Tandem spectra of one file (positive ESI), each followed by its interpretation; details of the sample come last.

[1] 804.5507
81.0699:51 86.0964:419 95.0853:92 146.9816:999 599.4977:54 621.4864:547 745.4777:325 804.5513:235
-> C44H80NNaO8P+; most likely C44H80NO8P as [M+Na]+. No structure assigned. Eluted at 5.2 min.
Peak formulas, by exact mass: 804.5513: precursor | 745.4777: C41H71NaO8P+ loss of C3H9N | 599.4977: C37H68NaO4+ | 146.9816: C2H5NaO4P+ | 95.0853: C7H11+ | 86.0964: C5H12N+ | 81.0699: C6H9+

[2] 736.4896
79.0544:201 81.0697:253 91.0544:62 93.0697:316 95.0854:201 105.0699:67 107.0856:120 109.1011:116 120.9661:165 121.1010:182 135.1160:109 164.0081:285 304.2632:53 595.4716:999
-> Fragments are those of a phosphatidylethanolamine. Mass fits PE 36:6, C41H70NO8P, as [M+H]+. Eluted at 5.2 min.
Peak formulas, by exact mass: 595.4716: C39H63O4+ loss of C2H8NO4P | 304.2632: C20H34NO+ | 135.1160: C10H15+ | 121.1010: C9H13+ | 109.1011: C8H13+ | 107.0856: C8H11+ | 105.0699: C8H9+ | 95.0854: C7H11+ | 93.0697: C7H9+ | 91.0544: C7H7+ | 81.0697: C6H9+ | 79.0544: C6H7+

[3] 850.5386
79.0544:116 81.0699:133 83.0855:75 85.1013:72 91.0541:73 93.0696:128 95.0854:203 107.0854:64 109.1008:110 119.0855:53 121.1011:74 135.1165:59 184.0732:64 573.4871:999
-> Level 3: PI 34:3 | C43H77O13P | [M+NH4]+. Eluted at 5.2 min.
Peak formulas, by exact mass: 573.4871: C37H65O4+ | 135.1165: C10H15+ | 121.1011: C9H13+ | 119.0855: C9H11+ | 109.1008: C8H13+ | 107.0854: C8H11+ | 95.0854: C7H11+ | 93.0696: C7H9+ | 91.0541: C7H7+ | 85.1013: C6H13+ | 83.0855: C6H11+ | 81.0699: C6H9+ | 79.0544: C6H7+

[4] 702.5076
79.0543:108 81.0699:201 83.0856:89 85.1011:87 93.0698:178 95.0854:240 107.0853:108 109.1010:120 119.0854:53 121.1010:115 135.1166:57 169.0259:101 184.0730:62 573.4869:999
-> Composition C38H73NO8P+; not identified further. Likely class: Glycerophospholipids. Eluted at 5.2 min.
Peak formulas, by exact mass: 573.4869: C37H65O4+ loss of CH8NO4P | 184.0730: C5H15NO4P+ | 169.0259: C4H10O5P+ | 135.1166: C10H15+ | 121.1010: C9H13+ | 119.0854: C9H11+ | 109.1010: C8H13+ | 107.0853: C8H11+ | 95.0854: C7H11+ | 93.0698: C7H9+ | 85.1011: C6H13+ | 83.0856: C6H11+ | 81.0699: C6H9+ | 79.0543: C6H7+

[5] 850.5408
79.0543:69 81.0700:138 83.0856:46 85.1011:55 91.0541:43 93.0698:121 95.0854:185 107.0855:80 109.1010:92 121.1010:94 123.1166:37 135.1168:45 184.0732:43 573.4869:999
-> Level 3: PI 34:3 | C43H77O13P | [M+NH4]+. Sum composition; the individual chains are not resolved. Eluted at 5.2 min.
Peak formulas, by exact mass: 573.4869: C37H65O4+ | 135.1168: C10H15+ | 121.1010: C9H13+ | 109.1010: C8H13+ | 107.0855: C8H11+ | 95.0854: C7H11+ | 93.0698: C7H9+ | 91.0541: C7H7+ | 85.1011: C6H13+ | 83.0856: C6H11+ | 81.0700: C6H9+ | 79.0543: C6H7+

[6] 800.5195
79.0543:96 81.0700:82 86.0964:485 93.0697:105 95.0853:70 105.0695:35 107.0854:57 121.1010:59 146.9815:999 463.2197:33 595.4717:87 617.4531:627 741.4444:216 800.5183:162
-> C44H76NNaO8P+; most likely C44H76NO8P as [M+Na]+. No structure assigned. Likely class: Glycerophospholipids. Eluted at 5.2 min.
Peak formulas, by exact mass: 800.5183: precursor | 741.4444: C41H67NaO8P+ loss of C3H9N | 146.9815: C2H5NaO4P+ | 121.1010: C9H13+ | 107.0854: C8H11+ | 95.0853: C7H11+ | 93.0697: C7H9+ | 86.0964: C5H12N+ | 81.0700: C6H9+ | 79.0543: C6H7+

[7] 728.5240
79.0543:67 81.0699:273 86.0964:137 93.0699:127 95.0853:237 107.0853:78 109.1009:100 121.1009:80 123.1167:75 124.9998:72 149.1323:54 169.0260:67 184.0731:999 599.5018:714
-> PC 32:3, C40H74NO8P, [M+H]+; phosphatidylcholine by its class-specific fragments. Eluted at 5.2 min.
Peak formulas, by exact mass: 599.5018: C39H67O4+ loss of CH8NO4P | 184.0731: C5H15NO4P+ | 169.0260: C4H10O5P+ | 149.1323: C11H17+ | 124.9998: C2H6O4P+ | 123.1167: C9H15+ | 121.1009: C9H13+ | 109.1009: C8H13+ | 107.0853: C8H11+ | 95.0853: C7H11+ | 93.0699: C7H9+ | 86.0964: C5H12N+ | 81.0699: C6H9+ | 79.0543: C6H7+

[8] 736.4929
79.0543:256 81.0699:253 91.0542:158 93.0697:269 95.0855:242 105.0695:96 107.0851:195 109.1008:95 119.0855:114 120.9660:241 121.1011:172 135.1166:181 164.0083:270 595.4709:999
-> Level 3: PE 36:6 | C41H70NO8P | [M+H]+. Eluted at 5.2 min.
Peak formulas, by exact mass: 595.4709: C39H63O4+ loss of C2H8NO4P | 135.1166: C10H15+ | 121.1011: C9H13+ | 119.0855: C9H11+ | 109.1008: C8H13+ | 107.0851: C8H11+ | 105.0695: C8H9+ | 95.0855: C7H11+ | 93.0697: C7H9+ | 91.0542: C7H7+ | 81.0699: C6H9+ | 79.0543: C6H7+

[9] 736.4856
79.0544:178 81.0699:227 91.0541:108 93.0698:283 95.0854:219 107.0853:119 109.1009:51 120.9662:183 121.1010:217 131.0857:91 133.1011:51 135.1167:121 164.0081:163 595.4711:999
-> Composition C41H71NO8P+; not identified further. Likely class: Glycerophospholipids. Eluted at 5.2 min.
Peak formulas, by exact mass: 595.4711: C39H63O4+ loss of C2H8NO4P | 135.1167: C10H15+ | 133.1011: C10H13+ | 131.0857: C10H11+ | 121.1010: C9H13+ | 109.1009: C8H13+ | 107.0853: C8H11+ | 95.0854: C7H11+ | 93.0698: C7H9+ | 91.0541: C7H7+ | 81.0699: C6H9+ | 79.0544: C6H7+

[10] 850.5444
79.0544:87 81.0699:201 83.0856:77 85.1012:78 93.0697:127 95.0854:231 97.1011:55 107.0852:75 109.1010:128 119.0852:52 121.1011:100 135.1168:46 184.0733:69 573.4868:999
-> Level 3: PI 34:3 | C43H77O13P | [M+NH4]+. Sum composition; the individual chains are not resolved. Eluted at 5.2 min.
Peak formulas, by exact mass: 573.4868: C37H65O4+ | 135.1168: C10H15+ | 121.1011: C9H13+ | 119.0852: C9H11+ | 109.1010: C8H13+ | 107.0852: C8H11+ | 97.1011: C7H13+ | 95.0854: C7H11+ | 93.0697: C7H9+ | 85.1012: C6H13+ | 83.0856: C6H11+ | 81.0699: C6H9+ | 79.0544: C6H7+

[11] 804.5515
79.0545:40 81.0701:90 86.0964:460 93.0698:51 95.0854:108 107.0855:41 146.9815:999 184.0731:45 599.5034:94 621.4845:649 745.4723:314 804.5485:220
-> C44H80NNaO8P+; most likely C44H80NO8P as [M+Na]+. No structure assigned. Eluted at 5.3 min.
Peak formulas, by exact mass: 804.5485: precursor | 599.5034: C39H67O4+ | 146.9815: C2H5NaO4P+ | 107.0855: C8H11+ | 95.0854: C7H11+ | 93.0698: C7H9+ | 86.0964: C5H12N+ | 81.0701: C6H9+ | 79.0545: C6H7+

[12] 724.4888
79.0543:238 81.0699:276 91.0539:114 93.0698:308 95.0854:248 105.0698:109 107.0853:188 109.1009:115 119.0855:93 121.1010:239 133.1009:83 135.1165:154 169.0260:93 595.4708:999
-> Composition C38H72NNaO8P+; not identified further. This ion alone may not settle the call. Eluted at 5.3 min.
Peak formulas, by exact mass: 135.1165: C10H15+ | 133.1009: C10H13+ | 121.1010: C9H13+ | 119.0855: C9H11+ | 109.1009: C8H13+ | 107.0853: C8H11+ | 105.0698: C8H9+ | 95.0854: C7H11+ | 93.0698: C7H9+ | 91.0539: C7H7+ | 81.0699: C6H9+ | 79.0543: C6H7+

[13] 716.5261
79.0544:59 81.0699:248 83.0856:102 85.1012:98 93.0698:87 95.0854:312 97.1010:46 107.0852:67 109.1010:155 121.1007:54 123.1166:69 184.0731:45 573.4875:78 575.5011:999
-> Composition C39H75NO8P+; not identified further. Eluted at 5.3 min.
Peak formulas, by exact mass: 575.5011: C37H67O4+ loss of C2H8NO4P | 573.4875: C37H65O4+ loss of C2H10NO4P | 184.0731: C5H15NO4P+ | 123.1166: C9H15+ | 121.1007: C9H13+ | 109.1010: C8H13+ | 107.0852: C8H11+ | 97.1010: C7H13+ | 95.0854: C7H11+ | 93.0698: C7H9+ | 85.1012: C6H13+ | 83.0856: C6H11+ | 81.0699: C6H9+ | 79.0544: C6H7+

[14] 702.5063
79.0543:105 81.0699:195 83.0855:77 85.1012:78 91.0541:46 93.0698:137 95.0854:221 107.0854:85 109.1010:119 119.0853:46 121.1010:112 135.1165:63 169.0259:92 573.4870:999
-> Composition C38H73NO8P+; not identified further. Eluted at 5.3 min.
Peak formulas, by exact mass: 573.4870: C37H65O4+ loss of CH8NO4P | 169.0259: C4H10O5P+ | 135.1165: C10H15+ | 121.1010: C9H13+ | 119.0853: C9H11+ | 109.1010: C8H13+ | 107.0854: C8H11+ | 95.0854: C7H11+ | 93.0698: C7H9+ | 91.0541: C7H7+ | 85.1012: C6H13+ | 83.0855: C6H11+ | 81.0699: C6H9+ | 79.0543: C6H7+

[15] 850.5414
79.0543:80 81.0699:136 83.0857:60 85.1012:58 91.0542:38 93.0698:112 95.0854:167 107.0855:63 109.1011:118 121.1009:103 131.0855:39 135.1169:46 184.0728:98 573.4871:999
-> [M+NH4]+ of PI 34:3, C43H77O13P (rule-based lipid annotation). Eluted at 5.3 min.
Peak formulas, by exact mass: 573.4871: C37H65O4+ | 135.1169: C10H15+ | 121.1009: C9H13+ | 109.1011: C8H13+ | 107.0855: C8H11+ | 95.0854: C7H11+ | 93.0698: C7H9+ | 85.1012: C6H13+ | 83.0857: C6H11+ | 81.0699: C6H9+ | 79.0543: C6H7+

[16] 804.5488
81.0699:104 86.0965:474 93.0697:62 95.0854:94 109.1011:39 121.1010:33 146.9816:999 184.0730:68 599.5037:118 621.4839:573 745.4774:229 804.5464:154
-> C44H80NNaO8P+; most likely C44H80NO8P as [M+Na]+. No structure assigned. Likely class: Glycerophospholipids. Eluted at 5.3 min.
Peak formulas, by exact mass: 804.5464: precursor | 745.4774: C41H71NaO8P+ loss of C3H9N | 599.5037: C39H67O4+ | 146.9816: C2H5NaO4P+ | 95.0854: C7H11+ | 93.0697: C7H9+ | 86.0965: C5H12N+ | 81.0699: C6H9+

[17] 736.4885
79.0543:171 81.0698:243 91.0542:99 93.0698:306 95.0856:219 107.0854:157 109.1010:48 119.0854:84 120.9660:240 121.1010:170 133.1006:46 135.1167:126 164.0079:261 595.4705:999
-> PE 36:6, C41H70NO8P, [M+H]+; phosphatidylethanolamine by its class-specific fragments. Eluted at 5.3 min.
Peak formulas, by exact mass: 595.4705: C39H63O4+ loss of C2H8NO4P | 135.1167: C10H15+ | 133.1006: C10H13+ | 121.1010: C9H13+ | 119.0854: C9H11+ | 109.1010: C8H13+ | 107.0854: C8H11+ | 95.0856: C7H11+ | 93.0698: C7H9+ | 91.0542: C7H7+ | 81.0698: C6H9+ | 79.0543: C6H7+

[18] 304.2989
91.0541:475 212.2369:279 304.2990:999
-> Composition C21H38N+; not identified further. Likely class: Benzene and substituted derivatives. Eluted at 5.3 min.
Peak formulas, by exact mass: 304.2990: precursor | 212.2369: C14H30N+ loss of C7H8 | 91.0541: C7H7+

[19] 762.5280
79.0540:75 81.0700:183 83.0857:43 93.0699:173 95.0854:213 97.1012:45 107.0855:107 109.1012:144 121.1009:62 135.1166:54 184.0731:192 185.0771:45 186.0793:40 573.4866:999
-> Level 3: PG 34:3 | C40H73O10P | [M+NH4]+. Eluted at 5.3 min.
Peak formulas, by exact mass: 573.4866: C37H65O4+ loss of C3H12NO6P | 135.1166: C10H15+ | 121.1009: C9H13+ | 109.1012: C8H13+ | 107.0855: C8H11+ | 97.1012: C7H13+ | 95.0854: C7H11+ | 93.0699: C7H9+ | 83.0857: C6H11+ | 81.0700: C6H9+ | 79.0540: C6H7+

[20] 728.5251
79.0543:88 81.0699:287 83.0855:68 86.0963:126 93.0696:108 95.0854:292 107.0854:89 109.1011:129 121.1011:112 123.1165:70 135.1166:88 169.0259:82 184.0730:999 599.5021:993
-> Level 3: PC 32:3 | C40H74NO8P | [M+H]+. Eluted at 5.4 min.
Peak formulas, by exact mass: 599.5021: C39H67O4+ loss of CH8NO4P | 184.0730: C5H15NO4P+ | 169.0259: C4H10O5P+ | 135.1166: C10H15+ | 123.1165: C9H15+ | 121.1011: C9H13+ | 109.1011: C8H13+ | 107.0854: C8H11+ | 95.0854: C7H11+ | 93.0696: C7H9+ | 86.0963: C5H12N+ | 83.0855: C6H11+ | 81.0699: C6H9+ | 79.0543: C6H7+

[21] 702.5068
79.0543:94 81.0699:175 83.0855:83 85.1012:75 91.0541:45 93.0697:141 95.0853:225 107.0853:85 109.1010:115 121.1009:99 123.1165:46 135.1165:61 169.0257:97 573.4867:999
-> Composition C38H73NO8P+; not identified further. Likely class: Glycerophospholipids. Eluted at 5.4 min.
Peak formulas, by exact mass: 573.4867: C37H65O4+ loss of CH8NO4P | 169.0257: C4H10O5P+ | 135.1165: C10H15+ | 123.1165: C9H15+ | 121.1009: C9H13+ | 109.1010: C8H13+ | 107.0853: C8H11+ | 95.0853: C7H11+ | 93.0697: C7H9+ | 91.0541: C7H7+ | 85.1012: C6H13+ | 83.0855: C6H11+ | 81.0699: C6H9+ | 79.0543: C6H7+

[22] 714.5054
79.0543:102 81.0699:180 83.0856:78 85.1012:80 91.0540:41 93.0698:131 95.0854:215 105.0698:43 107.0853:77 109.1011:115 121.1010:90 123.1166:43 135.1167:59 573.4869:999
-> PE 34:3, C39H72NO8P, [M+H]+; phosphatidylethanolamine by its class-specific fragments. Eluted at 5.4 min.
Peak formulas, by exact mass: 573.4869: C37H65O4+ loss of C2H8NO4P | 135.1167: C10H15+ | 123.1166: C9H15+ | 121.1010: C9H13+ | 109.1011: C8H13+ | 107.0853: C8H11+ | 105.0698: C8H9+ | 95.0854: C7H11+ | 93.0698: C7H9+ | 91.0540: C7H7+ | 85.1012: C6H13+ | 83.0856: C6H11+ | 81.0699: C6H9+ | 79.0543: C6H7+

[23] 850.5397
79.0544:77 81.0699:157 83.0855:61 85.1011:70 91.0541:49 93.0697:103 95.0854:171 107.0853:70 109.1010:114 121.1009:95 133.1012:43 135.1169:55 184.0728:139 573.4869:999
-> PI 34:3, C43H77O13P, [M+NH4]+; phosphatidylinositol by its class-specific fragments. Eluted at 5.4 min.
Peak formulas, by exact mass: 573.4869: C37H65O4+ | 135.1169: C10H15+ | 133.1012: C10H13+ | 121.1009: C9H13+ | 109.1010: C8H13+ | 107.0853: C8H11+ | 95.0854: C7H11+ | 93.0697: C7H9+ | 91.0541: C7H7+ | 85.1011: C6H13+ | 83.0855: C6H11+ | 81.0699: C6H9+ | 79.0544: C6H7+

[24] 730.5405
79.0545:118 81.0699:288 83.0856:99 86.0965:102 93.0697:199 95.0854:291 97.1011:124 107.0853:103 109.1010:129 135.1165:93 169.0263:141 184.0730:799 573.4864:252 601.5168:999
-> phosphatidylcholine; PC 32:2; C40H76NO8P; [M+H]+. Eluted at 5.4 min.
Peak formulas, by exact mass: 601.5168: C39H69O4+ loss of CH8NO4P | 573.4864: C37H65O4+ loss of C3H12NO4P | 184.0730: C5H15NO4P+ | 169.0263: C4H10O5P+ | 135.1165: C10H15+ | 109.1010: C8H13+ | 107.0853: C8H11+ | 97.1011: C7H13+ | 95.0854: C7H11+ | 93.0697: C7H9+ | 86.0965: C5H12N+ | 83.0856: C6H11+ | 81.0699: C6H9+ | 79.0545: C6H7+

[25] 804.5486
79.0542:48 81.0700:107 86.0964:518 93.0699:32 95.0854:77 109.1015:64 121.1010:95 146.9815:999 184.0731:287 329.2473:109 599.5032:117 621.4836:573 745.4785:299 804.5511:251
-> C44H80NNaO8P+; most likely C44H80NO8P as [M+Na]+. No structure assigned. Likely class: Glycerophospholipids. Eluted at 5.4 min.
Peak formulas, by exact mass: 804.5511: precursor | 745.4785: C41H71NaO8P+ loss of C3H9N | 599.5032: C39H67O4+ | 329.2473: C22H33O2+ | 146.9815: C2H5NaO4P+ | 121.1010: C9H13+ | 109.1015: C8H13+ | 95.0854: C7H11+ | 86.0964: C5H12N+ | 81.0700: C6H9+ | 79.0542: C6H7+

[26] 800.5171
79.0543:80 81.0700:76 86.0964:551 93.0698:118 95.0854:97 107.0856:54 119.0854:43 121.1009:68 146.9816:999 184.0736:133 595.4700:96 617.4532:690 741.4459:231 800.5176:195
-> C44H76NNaO8P+; most likely C44H76NO8P as [M+Na]+. No structure assigned. Eluted at 5.4 min.
Peak formulas, by exact mass: 800.5176: precursor | 741.4459: C41H67NaO8P+ loss of C3H9N | 146.9816: C2H5NaO4P+ | 121.1009: C9H13+ | 119.0854: C9H11+ | 107.0856: C8H11+ | 95.0854: C7H11+ | 93.0698: C7H9+ | 86.0964: C5H12N+ | 81.0700: C6H9+ | 79.0543: C6H7+

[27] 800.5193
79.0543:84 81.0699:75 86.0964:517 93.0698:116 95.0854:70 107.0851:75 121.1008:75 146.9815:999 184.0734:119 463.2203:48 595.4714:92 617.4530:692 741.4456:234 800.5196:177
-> C44H76NNaO8P+; most likely C44H76NO8P as [M+Na]+. No structure assigned. Likely class: Glycerophospholipids. Eluted at 5.4 min.
Peak formulas, by exact mass: 800.5196: precursor | 741.4456: C41H67NaO8P+ loss of C3H9N | 463.2203: C23H37NaO6P+ | 146.9815: C2H5NaO4P+ | 121.1008: C9H13+ | 107.0851: C8H11+ | 95.0854: C7H11+ | 93.0698: C7H9+ | 86.0964: C5H12N+ | 81.0699: C6H9+ | 79.0543: C6H7+

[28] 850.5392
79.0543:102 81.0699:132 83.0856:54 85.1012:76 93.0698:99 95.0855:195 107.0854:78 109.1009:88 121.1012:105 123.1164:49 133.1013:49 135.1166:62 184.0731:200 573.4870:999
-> Composition C43H81NO13P+; not identified further. Eluted at 5.4 min.
Peak formulas, by exact mass: 573.4870: C37H65O4+ | 184.0731: C5H15NO4P+ | 135.1166: C10H15+ | 133.1013: C10H13+ | 123.1164: C9H15+ | 121.1012: C9H13+ | 109.1009: C8H13+ | 107.0854: C8H11+ | 95.0855: C7H11+ | 93.0698: C7H9+ | 85.1012: C6H13+ | 83.0856: C6H11+ | 81.0699: C6H9+ | 79.0543: C6H7+

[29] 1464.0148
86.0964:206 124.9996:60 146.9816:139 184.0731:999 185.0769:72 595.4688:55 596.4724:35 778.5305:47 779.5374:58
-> No confident match or formula. Eluted at 5.4 min.

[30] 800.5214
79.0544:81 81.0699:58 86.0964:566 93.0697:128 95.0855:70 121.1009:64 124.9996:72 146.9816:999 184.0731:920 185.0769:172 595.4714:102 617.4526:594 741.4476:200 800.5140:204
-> Composition C44H76NNaO8P+; not identified further. Likely class: Glycerophospholipids. Eluted at 5.4 min.
Peak formulas, by exact mass: 800.5140: precursor | 741.4476: C41H67NaO8P+ loss of C3H9N | 146.9816: C2H5NaO4P+ | 121.1009: C9H13+ | 95.0855: C7H11+ | 93.0697: C7H9+ | 86.0964: C5H12N+ | 81.0699: C6H9+ | 79.0544: C6H7+

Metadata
Organism or sample type: Cucumis melo and Bacillus subtilis
Instrument: Q Exactive
Preparation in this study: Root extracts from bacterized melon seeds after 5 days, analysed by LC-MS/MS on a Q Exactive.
Sample metadata: setting: root position: inicio; material: seed root; time: 5 days
Project: Bacterized roots 3
Keywords: bacterial interactions
